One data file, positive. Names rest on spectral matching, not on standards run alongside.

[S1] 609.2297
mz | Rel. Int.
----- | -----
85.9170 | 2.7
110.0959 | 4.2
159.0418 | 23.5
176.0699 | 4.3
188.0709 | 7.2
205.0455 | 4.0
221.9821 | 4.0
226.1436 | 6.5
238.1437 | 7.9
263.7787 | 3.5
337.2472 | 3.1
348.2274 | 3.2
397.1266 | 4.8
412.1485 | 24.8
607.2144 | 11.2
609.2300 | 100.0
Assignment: No confident match or formula. Observed at 15.5 min.

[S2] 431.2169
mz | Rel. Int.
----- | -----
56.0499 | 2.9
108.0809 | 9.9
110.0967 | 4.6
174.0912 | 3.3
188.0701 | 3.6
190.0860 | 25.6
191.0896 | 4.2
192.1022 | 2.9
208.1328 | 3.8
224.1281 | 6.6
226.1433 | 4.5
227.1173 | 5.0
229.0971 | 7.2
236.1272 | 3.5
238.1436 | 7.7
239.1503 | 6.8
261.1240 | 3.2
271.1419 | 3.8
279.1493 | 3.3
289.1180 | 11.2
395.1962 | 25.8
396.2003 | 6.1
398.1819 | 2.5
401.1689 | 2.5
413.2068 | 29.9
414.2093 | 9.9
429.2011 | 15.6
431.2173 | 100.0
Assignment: C23H31N2O6+; most likely C23H30N2O6 as [M+H]+. No structure assigned. (p = 0.96). Observed at 15.5 min.
Peaks: m/z 431.2173 precursor | m/z 413.2068 C23H29N2O5+ (loss of H2O) | m/z 401.1689 C21H25N2O6+ (loss of C2H6) | m/z 395.1962 C23H27N2O4+ (loss of 2 H2O) | m/z 289.1180 C15H17N2O4+ (loss of C8H14O2) | m/z 279.1493 C18H19N2O+ (loss of C5H12O5) | m/z 271.1419 C13H21NO5+• | m/z 261.1240 C14H17N2O3+ (loss of C9H14O3) | m/z 239.1503 C10H23O6+ (loss of C13H8N2) | m/z 238.1436 C13H20NO3+ (loss of C10H11NO3) | m/z 236.1272 C13H18NO3+ (loss of C10H13NO3) | m/z 229.0971 C13H13N2O2+ | m/z 227.1173 C14H15N2O+ | m/z 226.1433 C12H20NO3+ | m/z 224.1281 C12H18NO3+ | m/z 208.1328 C12H18NO2+ | m/z 192.1022 C11H14NO2+ | m/z 190.0860 C11H12NO2+ | m/z 188.0701 C11H10NO2+ | m/z 174.0912 C11H12NO+ | m/z 110.0967 C7H12N+ | m/z 108.0809 C7H10N+ | m/z 56.0499 C3H6N+

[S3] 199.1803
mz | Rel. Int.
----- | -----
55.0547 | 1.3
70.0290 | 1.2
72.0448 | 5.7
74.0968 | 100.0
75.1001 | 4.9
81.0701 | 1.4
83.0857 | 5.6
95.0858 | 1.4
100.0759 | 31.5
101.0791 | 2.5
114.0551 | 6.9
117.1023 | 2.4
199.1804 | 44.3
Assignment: C11H23N2O+; most likely C11H22N2O as [M+H]+. No structure assigned. Likely class: Organic carbonic acids and derivatives. (p = 0.95). Observed at 15.5 min.
Peaks: m/z 199.1804 precursor | m/z 100.0759 C5H10NO+ (loss of C6H13N) | m/z 83.0857 C6H11+ (loss of C5H12N2O) | m/z 74.0968 C4H12N+ (loss of C7H11NO) | m/z 72.0448 C3H6NO+ (loss of C8H17N)
Possible structures for C11H22N2O [M+H]+ (probability): 3-cyclohexyl-1,1-diethylurea, CCN(CC)C(=O)NC1CCCCC1, p=0.20 | none of these, p=0.80

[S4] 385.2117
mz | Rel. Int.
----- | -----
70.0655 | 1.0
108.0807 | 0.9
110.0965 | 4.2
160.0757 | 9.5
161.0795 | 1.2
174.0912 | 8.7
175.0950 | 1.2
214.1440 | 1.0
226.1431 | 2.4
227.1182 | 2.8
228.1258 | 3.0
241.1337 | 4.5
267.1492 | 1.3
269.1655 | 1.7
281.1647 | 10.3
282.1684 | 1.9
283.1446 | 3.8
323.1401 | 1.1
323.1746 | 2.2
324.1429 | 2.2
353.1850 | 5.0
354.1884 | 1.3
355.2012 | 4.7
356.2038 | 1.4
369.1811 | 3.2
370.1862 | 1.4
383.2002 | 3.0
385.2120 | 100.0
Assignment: The ion is C22H29N2O4+. (p = 1.00). Observed at 15.5 min.
Peaks: m/z 385.2120 precursor | m/z 369.1811 C21H25N2O4+ (loss of CH4) | m/z 355.2012 C21H27N2O3+ (loss of CH2O) | m/z 353.1850 C21H25N2O3+ (loss of CH4O) | m/z 323.1746 C20H23N2O2+ (loss of C2H6O2) | m/z 323.1401 C19H19N2O3+ (loss of C3H10O) | m/z 283.1446 C17H19N2O2+ (loss of C5H10O2) | m/z 281.1647 C18H21N2O+ (loss of C4H8O3) | m/z 269.1655 C17H21N2O+ (loss of C5H8O3) | m/z 267.1492 C17H19N2O+ (loss of C5H10O3) | m/z 241.1337 C15H17N2O+ (loss of C7H12O3) | m/z 228.1258 C14H16N2O+• | m/z 227.1182 C14H15N2O+ (loss of C8H14O3) | m/z 226.1431 C12H20NO3+ (loss of C10H9NO) | m/z 214.1440 C11H20NO3+ (loss of C11H9NO) | m/z 174.0912 C11H12NO+ | m/z 160.0757 C10H10NO+ | m/z 110.0965 C7H12N+ | m/z 108.0807 C7H10N+ | m/z 70.0655 C4H8N+

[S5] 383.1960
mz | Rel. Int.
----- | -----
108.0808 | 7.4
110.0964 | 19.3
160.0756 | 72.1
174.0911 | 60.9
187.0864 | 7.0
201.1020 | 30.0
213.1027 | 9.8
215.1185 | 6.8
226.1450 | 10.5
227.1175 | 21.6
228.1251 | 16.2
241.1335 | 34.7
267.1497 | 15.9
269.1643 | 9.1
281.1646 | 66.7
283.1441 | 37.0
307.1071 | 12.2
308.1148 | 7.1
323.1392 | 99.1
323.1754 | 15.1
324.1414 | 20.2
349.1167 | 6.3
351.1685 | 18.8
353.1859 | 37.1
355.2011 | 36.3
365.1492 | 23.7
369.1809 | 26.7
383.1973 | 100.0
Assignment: The ion is C22H27N2O4+. (p = 0.98). Observed at 15.5 min.
Peaks: m/z 383.1973 precursor | m/z 369.1809 C21H25N2O4+ (loss of CH2) | m/z 355.2011 C21H27N2O3+ (loss of CO) | m/z 353.1859 C21H25N2O3+ (loss of CH2O) | m/z 351.1685 C21H23N2O3+ (loss of CH4O) | m/z 323.1754 C20H23N2O2+ (loss of C2H4O2) | m/z 323.1392 C19H19N2O3+ (loss of C3H8O) | m/z 283.1441 C17H19N2O2+ (loss of C5H8O2) | m/z 281.1646 C18H21N2O+ (loss of C4H6O3) | m/z 269.1643 C17H21N2O+ (loss of C5H6O3) | m/z 267.1497 C17H19N2O+ (loss of C5H8O3) | m/z 241.1335 C15H17N2O+ (loss of C7H10O3) | m/z 228.1251 C14H16N2O+• | m/z 227.1175 C14H15N2O+ (loss of C8H12O3) | m/z 226.1450 C12H20NO3+ (loss of C10H7NO) | m/z 215.1185 C13H15N2O+ (loss of C9H12O3) | m/z 213.1027 C13H13N2O+ (loss of C9H14O3) | m/z 201.1020 C12H13N2O+ (loss of C10H14O3) | m/z 187.0864 C11H11N2O+ (loss of C11H16O3) | m/z 174.0911 C11H12NO+ | m/z 160.0756 C10H10NO+ | m/z 110.0964 C7H12N+ | m/z 108.0808 C7H10N+

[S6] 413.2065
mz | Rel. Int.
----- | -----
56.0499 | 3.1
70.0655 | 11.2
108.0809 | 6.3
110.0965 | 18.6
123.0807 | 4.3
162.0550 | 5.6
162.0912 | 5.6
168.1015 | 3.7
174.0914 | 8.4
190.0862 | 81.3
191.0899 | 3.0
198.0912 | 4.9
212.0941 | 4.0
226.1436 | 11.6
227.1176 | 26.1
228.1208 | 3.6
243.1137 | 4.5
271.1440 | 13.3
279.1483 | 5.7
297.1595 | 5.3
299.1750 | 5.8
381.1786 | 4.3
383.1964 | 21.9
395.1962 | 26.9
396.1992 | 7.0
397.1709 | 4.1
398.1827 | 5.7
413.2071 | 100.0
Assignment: C23H29N2O5+; most likely C23H28N2O5 as [M+H]+. No structure assigned. (p = 0.98). Observed at 15.5 min.
Peaks: m/z 413.2071 precursor | m/z 395.1962 C23H27N2O4+ (loss of H2O) | m/z 383.1964 C22H27N2O4+ (loss of CH2O) | m/z 299.1750 C18H23N2O2+ (loss of C5H6O3) | m/z 297.1595 C18H21N2O2+ (loss of C5H8O3) | m/z 279.1483 C18H19N2O+ (loss of C5H10O4) | m/z 271.1440 C16H19N2O2+ (loss of C7H10O3) | m/z 243.1137 C14H15N2O2+ (loss of C9H14O3) | m/z 227.1176 C14H15N2O+ (loss of C9H14O4) | m/z 226.1436 C12H20NO3+ (loss of C11H9NO2) | m/z 198.0912 C13H12NO+ | m/z 190.0862 C11H12NO2+ | m/z 174.0914 C11H12NO+ | m/z 168.1015 C9H14NO2+ | m/z 162.0912 C10H12NO+ | m/z 162.0550 C9H8NO2+ | m/z 123.0807 C8H11O+ | m/z 110.0965 C7H12N+ | m/z 108.0809 C7H10N+ | m/z 70.0655 C4H8N+

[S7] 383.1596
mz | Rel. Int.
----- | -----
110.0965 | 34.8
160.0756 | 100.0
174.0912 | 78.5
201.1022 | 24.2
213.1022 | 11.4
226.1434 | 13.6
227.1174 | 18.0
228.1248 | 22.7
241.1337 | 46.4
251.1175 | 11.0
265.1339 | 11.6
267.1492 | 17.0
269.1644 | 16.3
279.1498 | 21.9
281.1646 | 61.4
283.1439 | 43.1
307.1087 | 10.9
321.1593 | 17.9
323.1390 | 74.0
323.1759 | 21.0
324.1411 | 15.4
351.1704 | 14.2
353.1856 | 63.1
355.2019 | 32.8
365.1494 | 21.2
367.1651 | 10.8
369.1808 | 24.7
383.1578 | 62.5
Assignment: C21H23N2O5+; most likely C21H22N2O5 as [M+H]+. No structure assigned. (p = 0.82). Observed at 15.5 min.
Peaks: m/z 383.1578 precursor | m/z 365.1494 C21H21N2O4+ (loss of H2O) | m/z 323.1390 C19H19N2O3+ (loss of C2H4O2) | m/z 321.1593 C20H21N2O2+ (loss of CH2O3) | m/z 307.1087 C18H15N2O3+ (loss of C3H8O2) | m/z 283.1439 C17H19N2O2+ (loss of C4H4O3) | m/z 281.1646 C18H21N2O+ (loss of C3H2O4) | m/z 279.1498 C18H19N2O+ (loss of C3H4O4) | m/z 269.1644 C17H21N2O+ (loss of C4H2O4) | m/z 267.1492 C17H19N2O+ (loss of C4H4O4) | m/z 265.1339 C17H17N2O+ (loss of C4H6O4) | m/z 251.1175 C16H15N2O+ (loss of C5H8O4) | m/z 241.1337 C15H17N2O+ (loss of C6H6O4) | m/z 228.1248 C14H16N2O+• | m/z 227.1174 C14H15N2O+ (loss of C7H8O4) | m/z 213.1022 C13H13N2O+ (loss of C8H10O4) | m/z 201.1022 C12H13N2O+ (loss of C9H10O4) | m/z 174.0912 C11H12NO+ | m/z 160.0756 C10H10NO+ | m/z 110.0965 C7H12N+

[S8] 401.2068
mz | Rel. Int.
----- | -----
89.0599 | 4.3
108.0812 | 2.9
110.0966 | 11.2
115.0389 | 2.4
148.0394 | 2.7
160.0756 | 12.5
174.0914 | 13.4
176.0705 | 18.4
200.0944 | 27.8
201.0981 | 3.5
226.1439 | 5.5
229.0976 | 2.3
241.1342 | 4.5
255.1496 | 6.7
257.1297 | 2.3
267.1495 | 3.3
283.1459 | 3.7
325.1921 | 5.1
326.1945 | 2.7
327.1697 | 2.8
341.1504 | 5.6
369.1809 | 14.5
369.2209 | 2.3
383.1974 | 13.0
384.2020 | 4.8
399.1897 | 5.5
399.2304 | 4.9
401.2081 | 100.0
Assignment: C22H29N2O5+; most likely C22H28N2O5 as [M+H]+. No structure assigned. (p = 0.96). Observed at 15.5 min.
Peaks: m/z 401.2081 precursor | m/z 383.1974 C22H27N2O4+ (loss of H2O) | m/z 369.1809 C21H25N2O4+ (loss of CH4O) | m/z 341.1504 C19H21N2O4+ (loss of C3H8O) | m/z 327.1697 C19H23N2O3+ (loss of C3H6O2) | m/z 325.1921 C20H25N2O2+ (loss of C2H4O3) | m/z 283.1459 C17H19N2O2+ (loss of C5H10O3) | m/z 267.1495 C17H19N2O+ (loss of C5H10O4) | m/z 257.1297 C15H17N2O2+ (loss of C7H12O3) | m/z 255.1496 C16H19N2O+ (loss of C6H10O4) | m/z 241.1342 C15H17N2O+ (loss of C7H12O4) | m/z 229.0976 C13H13N2O2+ (loss of C9H16O3) | m/z 226.1439 C12H20NO3+ (loss of C10H9NO2) | m/z 200.0944 C12H12N2O+• | m/z 176.0705 C10H10NO2+ | m/z 174.0914 C11H12NO+ | m/z 160.0756 C10H10NO+ | m/z 148.0394 C8H6NO2+ | m/z 115.0389 C5H7O3+ | m/z 110.0966 C7H12N+ | m/z 108.0812 C7H10N+

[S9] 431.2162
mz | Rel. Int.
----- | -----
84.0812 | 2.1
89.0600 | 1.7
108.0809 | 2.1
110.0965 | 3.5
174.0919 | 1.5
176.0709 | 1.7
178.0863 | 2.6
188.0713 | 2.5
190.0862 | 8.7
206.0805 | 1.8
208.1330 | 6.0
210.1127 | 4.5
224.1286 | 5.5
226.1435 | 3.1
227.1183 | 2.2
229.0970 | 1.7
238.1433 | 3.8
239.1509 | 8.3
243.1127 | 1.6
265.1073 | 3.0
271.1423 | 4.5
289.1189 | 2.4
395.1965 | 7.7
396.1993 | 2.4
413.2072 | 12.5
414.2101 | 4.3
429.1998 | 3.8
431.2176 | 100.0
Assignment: C23H31N2O6+; most likely C23H30N2O6 as [M+H]+. No structure assigned. (p = 0.96). Observed at 15.6 min.
Peaks: m/z 431.2176 precursor | m/z 413.2072 C23H29N2O5+ (loss of H2O) | m/z 395.1965 C23H27N2O4+ (loss of 2 H2O) | m/z 289.1189 C15H17N2O4+ (loss of C8H14O2) | m/z 271.1423 C13H21NO5+• | m/z 265.1073 C14H17O5+ (loss of C9H14N2O) | m/z 243.1127 C14H15N2O2+ (loss of C9H16O4) | m/z 239.1509 C13H21NO3+• | m/z 238.1433 C13H20NO3+ (loss of C10H11NO3) | m/z 229.0970 C13H13N2O2+ | m/z 227.1183 C14H15N2O+ | m/z 226.1435 C12H20NO3+ | m/z 224.1286 C12H18NO3+ | m/z 210.1127 C11H16NO3+ | m/z 208.1330 C12H18NO2+ | m/z 206.0805 C11H12NO3+ | m/z 190.0862 C11H12NO2+ | m/z 188.0713 C11H10NO2+ | m/z 178.0863 C10H12NO2+ | m/z 176.0709 C10H10NO2+ | m/z 174.0919 C11H12NO+ | m/z 110.0965 C7H12N+ | m/z 108.0809 C7H10N+ | m/z 84.0812 C5H10N+

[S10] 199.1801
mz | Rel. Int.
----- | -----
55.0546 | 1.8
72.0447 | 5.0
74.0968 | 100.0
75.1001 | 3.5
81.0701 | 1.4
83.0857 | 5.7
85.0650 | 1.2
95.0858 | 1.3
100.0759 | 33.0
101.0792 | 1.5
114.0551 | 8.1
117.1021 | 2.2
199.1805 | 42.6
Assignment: C11H23N2O+; most likely C11H22N2O as [M+H]+. No structure assigned. Likely class: Organic carbonic acids and derivatives. (p = 0.95). Observed at 15.6 min.
Peaks: m/z 199.1805 precursor | m/z 100.0759 C5H10NO+ (loss of C6H13N) | m/z 83.0857 C6H11+ (loss of C5H12N2O) | m/z 74.0968 C4H12N+ (loss of C7H11NO) | m/z 72.0447 C3H6NO+ (loss of C8H17N)
Possible structures for C11H22N2O [M+H]+ (probability): 3-cyclohexyl-1,1-diethylurea, CCN(CC)C(=O)NC1CCCCC1, p=0.20 | none of these, p=0.80

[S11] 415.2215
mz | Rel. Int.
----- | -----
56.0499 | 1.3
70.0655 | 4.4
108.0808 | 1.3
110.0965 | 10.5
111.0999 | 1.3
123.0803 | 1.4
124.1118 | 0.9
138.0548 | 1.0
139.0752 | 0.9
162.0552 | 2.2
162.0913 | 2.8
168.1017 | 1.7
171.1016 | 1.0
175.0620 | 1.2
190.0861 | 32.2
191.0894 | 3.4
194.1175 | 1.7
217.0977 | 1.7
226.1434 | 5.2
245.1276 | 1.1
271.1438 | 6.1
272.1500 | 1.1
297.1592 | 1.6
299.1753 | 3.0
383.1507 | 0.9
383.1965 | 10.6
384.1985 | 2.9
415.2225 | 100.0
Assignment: The ion is C23H31N2O5+. Possibly formed in the source. (p = 0.99). Observed at 15.6 min.
Peaks: m/z 415.2225 precursor | m/z 383.1965 C22H27N2O4+ (loss of CH4O) | m/z 299.1753 C18H23N2O2+ (loss of C5H8O3) | m/z 297.1592 C18H21N2O2+ (loss of C5H10O3) | m/z 271.1438 C16H19N2O2+ (loss of C7H12O3) | m/z 226.1434 C12H20NO3+ (loss of C11H11NO2) | m/z 217.0977 C12H13N2O2+ (loss of C11H18O3) | m/z 194.1175 C11H16NO2+ | m/z 190.0861 C11H12NO2+ | m/z 168.1017 C9H14NO2+ | m/z 162.0913 C10H12NO+ | m/z 162.0552 C9H8NO2+ | m/z 123.0803 C8H11O+ | m/z 110.0965 C7H12N+ | m/z 108.0808 C7H10N+ | m/z 70.0655 C4H8N+ | m/z 56.0499 C3H6N+

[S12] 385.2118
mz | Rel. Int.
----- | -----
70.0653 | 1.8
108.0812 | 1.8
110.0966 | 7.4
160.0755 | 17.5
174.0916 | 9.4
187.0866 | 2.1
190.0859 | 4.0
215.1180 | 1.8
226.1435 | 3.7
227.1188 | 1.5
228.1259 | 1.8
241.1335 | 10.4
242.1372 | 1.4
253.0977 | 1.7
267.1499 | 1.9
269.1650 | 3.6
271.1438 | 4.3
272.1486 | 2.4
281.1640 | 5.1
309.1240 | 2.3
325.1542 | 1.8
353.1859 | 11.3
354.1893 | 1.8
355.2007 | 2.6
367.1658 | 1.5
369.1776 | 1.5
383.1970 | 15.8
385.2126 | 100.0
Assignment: The ion is C22H29N2O4+. (p = 1.00). Observed at 15.6 min.
Peaks: m/z 385.2126 precursor | m/z 355.2007 C21H27N2O3+ (loss of CH2O) | m/z 353.1859 C21H25N2O3+ (loss of CH4O) | m/z 325.1542 C19H21N2O3+ (loss of C3H8O) | m/z 281.1640 C18H21N2O+ (loss of C4H8O3) | m/z 271.1438 C16H19N2O2+ (loss of C6H10O2) | m/z 269.1650 C17H21N2O+ (loss of C5H8O3) | m/z 267.1499 C17H19N2O+ (loss of C5H10O3) | m/z 253.0977 C15H13N2O2+ (loss of C7H16O2) | m/z 241.1335 C15H17N2O+ (loss of C7H12O3) | m/z 228.1259 C14H16N2O+• | m/z 227.1188 C14H15N2O+ (loss of C8H14O3) | m/z 226.1435 C12H20NO3+ (loss of C10H9NO) | m/z 215.1180 C13H15N2O+ (loss of C9H14O3) | m/z 190.0859 C11H12NO2+ (loss of C11H17NO2) | m/z 187.0866 C11H11N2O+ (loss of C11H18O3) | m/z 174.0916 C11H12NO+ | m/z 160.0755 C10H10NO+ | m/z 110.0966 C7H12N+ | m/z 108.0812 C7H10N+ | m/z 70.0653 C4H8N+

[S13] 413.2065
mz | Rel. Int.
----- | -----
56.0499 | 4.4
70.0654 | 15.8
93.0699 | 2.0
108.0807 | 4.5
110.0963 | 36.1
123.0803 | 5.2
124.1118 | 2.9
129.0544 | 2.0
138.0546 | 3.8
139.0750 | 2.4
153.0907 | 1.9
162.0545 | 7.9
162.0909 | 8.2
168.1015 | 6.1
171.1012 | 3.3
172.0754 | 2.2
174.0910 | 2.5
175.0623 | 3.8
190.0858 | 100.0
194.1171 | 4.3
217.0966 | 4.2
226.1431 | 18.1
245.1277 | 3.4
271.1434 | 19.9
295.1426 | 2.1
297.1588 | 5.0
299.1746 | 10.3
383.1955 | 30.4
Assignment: C23H29N2O5+; most likely C23H28N2O5 as [M+H]+. No structure assigned. (p = 0.98). Observed at 15.6 min.
Peaks: m/z 383.1955 C22H27N2O4+ (loss of CH2O) | m/z 299.1746 C18H23N2O2+ (loss of C5H6O3) | m/z 297.1588 C18H21N2O2+ (loss of C5H8O3) | m/z 271.1434 C16H19N2O2+ (loss of C7H10O3) | m/z 226.1431 C12H20NO3+ (loss of C11H9NO2) | m/z 217.0966 C12H13N2O2+ (loss of C11H16O3) | m/z 194.1171 C11H16NO2+ | m/z 190.0858 C11H12NO2+ | m/z 168.1015 C9H14NO2+ | m/z 162.0909 C10H12NO+ | m/z 162.0545 C9H8NO2+ | m/z 123.0803 C8H11O+ | m/z 110.0963 C7H12N+ | m/z 108.0807 C7H10N+ | m/z 70.0654 C4H8N+ | m/z 56.0499 C3H6N+

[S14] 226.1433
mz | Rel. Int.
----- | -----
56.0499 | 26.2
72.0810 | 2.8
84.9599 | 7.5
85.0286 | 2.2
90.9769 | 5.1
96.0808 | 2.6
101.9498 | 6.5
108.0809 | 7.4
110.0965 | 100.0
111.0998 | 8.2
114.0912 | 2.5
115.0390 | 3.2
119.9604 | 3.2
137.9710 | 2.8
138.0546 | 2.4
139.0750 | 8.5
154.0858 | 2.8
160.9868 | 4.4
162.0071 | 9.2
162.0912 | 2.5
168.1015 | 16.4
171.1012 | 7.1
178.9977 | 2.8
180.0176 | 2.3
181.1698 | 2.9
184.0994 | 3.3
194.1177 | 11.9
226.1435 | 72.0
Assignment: The ion is C12H20NO3+. Possibly formed in the source. (p = 0.91). Observed at 15.6 min.
Peaks: m/z 226.1435 precursor | m/z 194.1177 C11H16NO2+ (loss of CH4O) | m/z 171.1012 C9H15O3+ (loss of C3H5N) | m/z 168.1015 C9H14NO2+ (loss of C3H6O) | m/z 139.0750 C8H11O2+ (loss of C4H9NO) | m/z 110.0965 C7H12N+ (loss of C5H8O3) | m/z 108.0809 C7H10N+ (loss of C5H10O3) | m/z 56.0499 C3H6N+ (loss of C9H14O3)

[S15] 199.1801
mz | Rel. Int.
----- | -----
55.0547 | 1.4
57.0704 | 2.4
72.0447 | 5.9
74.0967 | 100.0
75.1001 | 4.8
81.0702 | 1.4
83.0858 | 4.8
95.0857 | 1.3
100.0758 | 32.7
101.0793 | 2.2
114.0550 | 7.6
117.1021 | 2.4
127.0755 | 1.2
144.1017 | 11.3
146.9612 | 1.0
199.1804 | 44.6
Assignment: C11H23N2O+; most likely C11H22N2O as [M+H]+. No structure assigned. Likely class: Organic carbonic acids and derivatives. (p = 0.94). Observed at 15.6 min.
Peaks: m/z 199.1804 precursor | m/z 100.0758 C5H10NO+ (loss of C6H13N) | m/z 83.0858 C6H11+ (loss of C5H12N2O) | m/z 74.0967 C4H12N+ (loss of C7H11NO) | m/z 72.0447 C3H6NO+ (loss of C8H17N)
Possible structures for C11H22N2O [M+H]+ (probability): 3-cyclohexyl-1,1-diethylurea, CCN(CC)C(=O)NC1CCCCC1, p=0.20 | none of these, p=0.80

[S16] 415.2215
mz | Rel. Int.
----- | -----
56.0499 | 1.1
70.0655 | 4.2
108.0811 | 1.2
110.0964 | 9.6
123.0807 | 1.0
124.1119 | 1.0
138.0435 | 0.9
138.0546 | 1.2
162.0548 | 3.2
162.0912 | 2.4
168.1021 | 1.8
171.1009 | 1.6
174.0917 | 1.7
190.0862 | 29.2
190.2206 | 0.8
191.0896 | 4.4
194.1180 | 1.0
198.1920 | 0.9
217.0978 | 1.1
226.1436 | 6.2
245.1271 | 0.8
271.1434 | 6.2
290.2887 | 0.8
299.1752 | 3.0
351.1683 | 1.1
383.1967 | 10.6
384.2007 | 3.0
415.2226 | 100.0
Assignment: The ion is C23H31N2O5+. Possibly formed in the source. (p = 0.99). Observed at 15.6 min.
Peaks: m/z 415.2226 precursor | m/z 383.1967 C22H27N2O4+ (loss of CH4O) | m/z 299.1752 C18H23N2O2+ (loss of C5H8O3) | m/z 271.1434 C16H19N2O2+ (loss of C7H12O3) | m/z 226.1436 C12H20NO3+ (loss of C11H11NO2) | m/z 190.0862 C11H12NO2+ | m/z 174.0917 C11H12NO+ | m/z 171.1009 C9H15O3+ | m/z 168.1021 C9H14NO2+ | m/z 162.0912 C10H12NO+ | m/z 162.0548 C9H8NO2+ | m/z 138.0546 C7H8NO2+ | m/z 110.0964 C7H12N+ | m/z 108.0811 C7H10N+ | m/z 70.0655 C4H8N+

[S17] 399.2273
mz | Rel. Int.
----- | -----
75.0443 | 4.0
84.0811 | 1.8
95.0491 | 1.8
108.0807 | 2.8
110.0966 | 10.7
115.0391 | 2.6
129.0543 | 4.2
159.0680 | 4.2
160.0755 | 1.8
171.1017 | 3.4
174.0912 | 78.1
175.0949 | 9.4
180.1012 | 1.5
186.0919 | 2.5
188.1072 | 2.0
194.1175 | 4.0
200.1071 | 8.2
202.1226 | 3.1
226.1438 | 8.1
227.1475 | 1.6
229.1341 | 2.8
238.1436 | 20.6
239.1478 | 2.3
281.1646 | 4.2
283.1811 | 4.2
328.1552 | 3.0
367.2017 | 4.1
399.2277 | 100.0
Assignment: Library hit: Mitragynine; C23H30N2O4; [M+H]+; CCC1CN2CCc3c([nH]c4cccc(OC)c34)C2CC1C(=COC)C(=O)OC. Belongs to Corynanthean-type alkaloids. Observed at 15.6 min.
Peaks: m/z 399.2277 precursor | m/z 367.2017 C22H27N2O3+ (loss of CH4O) | m/z 328.1552 C19H22NO4+ (loss of C4H9N) | m/z 238.1436 C13H20NO3+ (loss of C10H11NO) | m/z 229.1341 C14H17N2O+ (loss of C9H14O3) | m/z 226.1438 C12H20NO3+ (loss of C11H11NO) | m/z 202.1226 C13H16NO+ (loss of C10H15NO3) | m/z 200.1071 C13H14NO+ (loss of C10H17NO3) | m/z 194.1175 C11H16NO2+ | m/z 188.1072 C12H14NO+ | m/z 186.0919 C12H12NO+ | m/z 180.1012 C10H14NO2+ | m/z 174.0912 C11H12NO+ | m/z 171.1017 C9H15O3+ | m/z 160.0755 C10H10NO+ | m/z 129.0543 C6H9O3+ | m/z 110.0966 C7H12N+ | m/z 108.0807 C7H10N+ | m/z 84.0811 C5H10N+ tetrahydropyridinium (piperidine type)

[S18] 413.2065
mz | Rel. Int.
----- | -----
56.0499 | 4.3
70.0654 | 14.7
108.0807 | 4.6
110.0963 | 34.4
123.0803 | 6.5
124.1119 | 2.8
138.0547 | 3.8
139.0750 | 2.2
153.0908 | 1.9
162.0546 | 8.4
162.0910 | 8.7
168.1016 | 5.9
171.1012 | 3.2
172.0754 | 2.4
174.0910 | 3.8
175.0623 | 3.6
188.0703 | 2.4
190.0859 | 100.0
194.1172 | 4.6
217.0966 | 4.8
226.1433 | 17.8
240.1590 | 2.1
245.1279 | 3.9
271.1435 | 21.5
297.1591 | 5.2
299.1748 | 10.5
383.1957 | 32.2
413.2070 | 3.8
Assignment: C23H29N2O5+; most likely C23H28N2O5 as [M+H]+. No structure assigned. (p = 0.98). Observed at 15.6 min.
Peaks: m/z 413.2070 precursor | m/z 383.1957 C22H27N2O4+ (loss of CH2O) | m/z 299.1748 C18H23N2O2+ (loss of C5H6O3) | m/z 297.1591 C18H21N2O2+ (loss of C5H8O3) | m/z 271.1435 C16H19N2O2+ (loss of C7H10O3) | m/z 226.1433 C12H20NO3+ (loss of C11H9NO2) | m/z 217.0966 C12H13N2O2+ (loss of C11H16O3) | m/z 194.1172 C11H16NO2+ | m/z 190.0859 C11H12NO2+ | m/z 168.1016 C9H14NO2+ | m/z 162.0910 C10H12NO+ | m/z 162.0546 C9H8NO2+ | m/z 123.0803 C8H11O+ | m/z 110.0963 C7H12N+ | m/z 108.0807 C7H10N+ | m/z 70.0654 C4H8N+ | m/z 56.0499 C3H6N+

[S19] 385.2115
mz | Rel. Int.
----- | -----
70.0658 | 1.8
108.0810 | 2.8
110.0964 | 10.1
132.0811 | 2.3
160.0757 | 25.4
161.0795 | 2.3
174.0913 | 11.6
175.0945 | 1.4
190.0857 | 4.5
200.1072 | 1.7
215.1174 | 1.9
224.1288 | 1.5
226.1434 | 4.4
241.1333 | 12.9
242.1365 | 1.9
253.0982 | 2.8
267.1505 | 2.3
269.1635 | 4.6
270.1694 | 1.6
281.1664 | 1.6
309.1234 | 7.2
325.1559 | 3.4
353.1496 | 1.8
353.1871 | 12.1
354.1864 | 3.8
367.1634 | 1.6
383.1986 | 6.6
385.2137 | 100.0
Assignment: The ion is C22H29N2O4+. (p = 1.00). Observed at 15.7 min.
Peaks: m/z 385.2137 precursor | m/z 353.1871 C21H25N2O3+ (loss of CH4O) | m/z 325.1559 C19H21N2O3+ (loss of C3H8O) | m/z 281.1664 C18H21N2O+ (loss of C4H8O3) | m/z 269.1635 C17H21N2O+ (loss of C5H8O3) | m/z 267.1505 C17H19N2O+ (loss of C5H10O3) | m/z 253.0982 C15H13N2O2+ (loss of C7H16O2) | m/z 241.1333 C15H17N2O+ (loss of C7H12O3) | m/z 226.1434 C12H20NO3+ (loss of C10H9NO) | m/z 224.1288 C12H18NO3+ (loss of C10H11NO) | m/z 215.1174 C13H15N2O+ (loss of C9H14O3) | m/z 200.1072 C13H14NO+ (loss of C9H15NO3) | m/z 190.0857 C11H12NO2+ (loss of C11H17NO2) | m/z 174.0913 C11H12NO+ | m/z 160.0757 C10H10NO+ | m/z 132.0811 C9H10N+ | m/z 110.0964 C7H12N+ | m/z 108.0810 C7H10N+ | m/z 70.0658 C4H8N+

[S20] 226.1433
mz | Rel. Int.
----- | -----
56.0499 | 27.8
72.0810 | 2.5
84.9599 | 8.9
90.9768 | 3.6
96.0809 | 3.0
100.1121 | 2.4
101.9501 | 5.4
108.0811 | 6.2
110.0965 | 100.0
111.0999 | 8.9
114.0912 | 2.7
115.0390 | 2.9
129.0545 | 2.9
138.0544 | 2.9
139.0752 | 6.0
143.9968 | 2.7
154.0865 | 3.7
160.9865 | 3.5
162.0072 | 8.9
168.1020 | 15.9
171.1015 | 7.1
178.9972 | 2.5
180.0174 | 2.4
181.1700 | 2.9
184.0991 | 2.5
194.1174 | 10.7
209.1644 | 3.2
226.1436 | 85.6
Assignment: The ion is C12H20NO3+. Possibly formed in the source. (p = 0.91). Observed at 15.7 min.
Peaks: m/z 226.1436 precursor | m/z 194.1174 C11H16NO2+ (loss of CH4O) | m/z 171.1015 C9H15O3+ (loss of C3H5N) | m/z 168.1020 C9H14NO2+ (loss of C3H6O) | m/z 139.0752 C8H11O2+ (loss of C4H9NO) | m/z 110.0965 C7H12N+ (loss of C5H8O3) | m/z 108.0811 C7H10N+ (loss of C5H10O3) | m/z 56.0499 C3H6N+ (loss of C9H14O3)

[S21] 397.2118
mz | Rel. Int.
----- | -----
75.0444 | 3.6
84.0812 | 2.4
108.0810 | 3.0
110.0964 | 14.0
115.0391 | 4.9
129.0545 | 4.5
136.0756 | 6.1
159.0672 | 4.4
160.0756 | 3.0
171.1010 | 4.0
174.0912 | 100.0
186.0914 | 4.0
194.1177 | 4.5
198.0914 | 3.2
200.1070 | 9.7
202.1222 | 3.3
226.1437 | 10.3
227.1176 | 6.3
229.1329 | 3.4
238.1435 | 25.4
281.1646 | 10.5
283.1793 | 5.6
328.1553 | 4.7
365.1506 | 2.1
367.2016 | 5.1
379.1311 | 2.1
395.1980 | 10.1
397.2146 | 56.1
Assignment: C23H29N2O4+; most likely C23H28N2O4 as [M+H]+. No structure assigned. (p = 0.93). Observed at 15.7 min.
Peaks: m/z 397.2146 precursor | m/z 367.2016 C22H27N2O3+ (loss of CH2O) | m/z 328.1553 C19H22NO4+ (loss of C4H7N) | m/z 283.1793 C18H23N2O+ (loss of C5H6O3) | m/z 281.1646 C18H21N2O+ (loss of C5H8O3) | m/z 238.1435 C13H20NO3+ (loss of C10H9NO) | m/z 227.1176 C14H15N2O+ (loss of C9H14O3) | m/z 226.1437 C12H20NO3+ (loss of C11H9NO) | m/z 200.1070 C13H14NO+ (loss of C10H15NO3) | m/z 194.1177 C11H16NO2+ | m/z 174.0912 C11H12NO+ | m/z 136.0756 C8H10NO+ | m/z 129.0545 C6H9O3+ | m/z 115.0391 C5H7O3+ | m/z 110.0964 C7H12N+
Possible structures for C23H28N2O4 [M+H]+ (probability): Paynantheine, C=CC1CN2CCc3c([nH]c4cccc(OC)c34)C2CC1C(=COC)C(=O)OC, p=0.16 | none of these, p=0.84

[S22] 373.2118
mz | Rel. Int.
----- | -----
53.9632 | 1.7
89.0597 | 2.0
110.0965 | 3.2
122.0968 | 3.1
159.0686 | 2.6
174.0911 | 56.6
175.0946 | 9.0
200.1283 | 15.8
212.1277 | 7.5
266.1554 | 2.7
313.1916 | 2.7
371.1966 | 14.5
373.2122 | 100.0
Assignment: C21H29N2O4+; most likely C21H28N2O4 as [M+H]+. No structure assigned. (p = 0.95). Observed at 15.7 min.
Peaks: m/z 373.2122 precursor | m/z 313.1916 C19H25N2O2+ (loss of C2H4O2) | m/z 266.1554 C18H20NO+ (loss of C3H9NO3) | m/z 212.1277 C11H18NO3+ (loss of C10H11NO) | m/z 200.1283 C10H18NO3+ (loss of C11H11NO) | m/z 174.0911 C11H12NO+ (loss of C10H17NO3) | m/z 122.0968 C8H12N+ | m/z 110.0965 C7H12N+
Possible structures for C21H28N2O4 [M+H]+ (probability): CCC1CN2CCc3c([nH]c4cccc(OC)c34)C2CC1C(O)C(=O)OC (in silico), p=0.11 | none of these, p=0.89

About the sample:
Sample origin: Mitragyna speciosa
Instrument: Q Exactive Plus
Strain: red vein
Method: positive mode, Q Exactive Plus
Material: leaf
Study: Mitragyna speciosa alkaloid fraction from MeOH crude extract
